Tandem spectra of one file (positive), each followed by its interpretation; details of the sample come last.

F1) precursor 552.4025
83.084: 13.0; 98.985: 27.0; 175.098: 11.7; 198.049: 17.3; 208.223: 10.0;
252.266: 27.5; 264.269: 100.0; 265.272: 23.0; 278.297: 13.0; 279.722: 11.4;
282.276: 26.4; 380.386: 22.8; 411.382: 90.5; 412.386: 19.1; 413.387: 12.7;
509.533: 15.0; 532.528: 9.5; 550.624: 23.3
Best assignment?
LPE 23:0, C28H58NO7P, [M+H]+; lysophosphatidylethanolamine by its class-specific fragments. Eluted at 562 s.

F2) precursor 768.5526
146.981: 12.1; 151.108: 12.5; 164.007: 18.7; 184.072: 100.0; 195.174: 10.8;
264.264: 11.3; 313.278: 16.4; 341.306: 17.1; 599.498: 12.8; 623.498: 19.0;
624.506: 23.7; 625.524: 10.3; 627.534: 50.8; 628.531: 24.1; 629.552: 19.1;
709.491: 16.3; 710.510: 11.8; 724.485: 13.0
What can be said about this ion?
Fragment formulas: 724.485 C40H71NO8P+, 710.510 C40H73NO7P+, 629.552 C41H73O4+, 628.531 C40H70NO4+, 627.534 C41H71O4+, 624.506 C37H71NO4P+. The ion is C43H79NO8P+. Eluted at 548 s.

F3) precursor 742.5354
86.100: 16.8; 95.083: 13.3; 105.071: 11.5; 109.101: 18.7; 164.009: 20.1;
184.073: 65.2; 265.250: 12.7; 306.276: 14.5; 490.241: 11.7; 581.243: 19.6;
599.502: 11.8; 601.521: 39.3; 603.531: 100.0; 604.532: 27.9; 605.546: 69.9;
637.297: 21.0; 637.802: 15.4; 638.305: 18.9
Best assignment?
Fragments: 605.546 C39H73O4+, 603.531 C39H71O4+, 601.521 C39H69O4+. The ion is C41H77NO8P+. Class: Glycerophospholipids. Eluted at 522 s.

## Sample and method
Species named by the depositors: Homo sapiens
Instrument: maXis
Preparation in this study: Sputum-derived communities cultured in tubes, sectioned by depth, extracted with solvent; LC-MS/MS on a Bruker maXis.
Material: sputum culture section
Treatment: tobramycin
Title: 3D WinCF Tubes
MassIVE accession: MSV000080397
